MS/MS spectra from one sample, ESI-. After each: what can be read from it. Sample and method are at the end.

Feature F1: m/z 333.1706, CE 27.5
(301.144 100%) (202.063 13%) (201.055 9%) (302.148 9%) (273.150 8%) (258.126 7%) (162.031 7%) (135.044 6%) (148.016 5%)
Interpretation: Ion C19H25O5-, likely [M-H]- of C19H26O5; structure open. Estimated probability 0.99.
Fragment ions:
- m/z 301.144 C18H21O4- loss of CH4O
- m/z 273.150 C17H21O3- loss of C2H4O2
- m/z 202.063 C12H10O3-•
- m/z 201.055 C12H9O3- loss of C7H16O2

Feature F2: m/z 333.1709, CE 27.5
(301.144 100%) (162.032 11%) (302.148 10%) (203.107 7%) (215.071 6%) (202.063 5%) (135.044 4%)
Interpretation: Ion C19H25O5-, likely [M-H]- of C19H26O5; structure open. Estimated probability 0.99.
Fragment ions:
- m/z 301.144 C18H21O4- loss of CH4O
- m/z 215.071 C13H11O3- loss of C6H14O2
- m/z 203.107 C13H15O2- loss of C6H10O3
- m/z 162.032 C9H6O3-•

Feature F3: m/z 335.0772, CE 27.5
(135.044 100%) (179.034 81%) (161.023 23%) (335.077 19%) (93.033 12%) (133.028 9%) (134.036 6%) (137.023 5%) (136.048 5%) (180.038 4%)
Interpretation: Unassigned.

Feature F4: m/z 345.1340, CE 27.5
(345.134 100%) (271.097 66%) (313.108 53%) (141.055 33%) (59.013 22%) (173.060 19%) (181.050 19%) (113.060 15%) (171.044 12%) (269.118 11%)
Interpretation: The ion is C19H21O6-. Estimated probability 0.99.
Fragment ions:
- m/z 345.134 C19H21O6- (precursor)
- m/z 313.108 C18H17O5- loss of CH4O
- m/z 271.097 C16H15O4- loss of C3H6O2
- m/z 269.118 C17H17O3- loss of C2H4O3
- m/z 181.050 C9H9O4- loss of C10H12O2
- m/z 171.044 C11H7O2- loss of C8H14O4

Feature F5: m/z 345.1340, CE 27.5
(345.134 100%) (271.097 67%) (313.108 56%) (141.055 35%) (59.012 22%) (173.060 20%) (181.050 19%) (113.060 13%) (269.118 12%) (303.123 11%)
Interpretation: The ion is C19H21O6-. Estimated probability 0.99.
Fragment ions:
- m/z 345.134 C19H21O6- (precursor)
- m/z 313.108 C18H17O5- loss of CH4O
- m/z 303.123 C17H19O5- loss of C2H2O
- m/z 271.097 C16H15O4- loss of C3H6O2
- m/z 269.118 C17H17O3- loss of C2H4O3
- m/z 181.050 C9H9O4- loss of C10H12O2

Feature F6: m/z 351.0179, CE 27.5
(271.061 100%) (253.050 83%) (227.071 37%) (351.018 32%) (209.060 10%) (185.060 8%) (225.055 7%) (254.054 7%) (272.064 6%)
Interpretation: Ion C15H11O8S-, likely [M-H]- of C15H12O8S; structure open. Estimated probability 1.00.
Fragment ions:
- m/z 351.018 C15H11O8S- (precursor)
- m/z 271.061 C15H11O5- loss of SO3
- m/z 253.050 C15H9O4- loss of H2O4S
- m/z 227.071 C14H11O3- loss of CO5S
- m/z 209.060 C14H9O2- loss of CH2O6S

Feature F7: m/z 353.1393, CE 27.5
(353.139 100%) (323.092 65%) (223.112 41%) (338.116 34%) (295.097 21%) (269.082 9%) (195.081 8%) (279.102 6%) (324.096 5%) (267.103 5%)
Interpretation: Ion C21H21O5-, likely [M-H]- of C21H22O5; structure open. Estimated probability 1.00.
Fragment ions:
- m/z 353.139 C21H21O5- (precursor)
- m/z 338.116 C20H18O5-•
- m/z 323.092 C19H15O5- loss of C2H6
- m/z 295.097 C18H15O4- loss of C3H6O
- m/z 279.102 C18H15O3- loss of C3H6O2
- m/z 269.082 C16H13O4- loss of C5H8O
- m/z 267.103 C17H15O3- loss of C4H6O2
- m/z 223.112 C16H15O- loss of C5H6O4
- m/z 195.081 C14H11O- loss of C7H10O4

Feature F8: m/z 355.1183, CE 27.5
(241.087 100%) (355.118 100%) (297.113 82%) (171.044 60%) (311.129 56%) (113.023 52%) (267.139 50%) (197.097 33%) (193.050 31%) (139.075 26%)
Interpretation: The ion is C20H19O6-. Estimated probability 0.90.
Fragment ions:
- m/z 355.118 C20H19O6- (precursor)
- m/z 311.129 C19H19O4- loss of CO2
- m/z 297.113 C18H17O4- loss of C2H2O2
- m/z 267.139 C18H19O2- loss of C2O4
- m/z 241.087 C15H13O3- loss of C5H6O3
- m/z 197.097 C14H13O- loss of C6H6O5
- m/z 193.050 C10H9O4- loss of C10H10O2

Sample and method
Organism listed for the study: Morella rubra
Acquired on: Q Exactive
Data set: Reference metabolome of Morella rubra, several tissues, redundant spectra removed
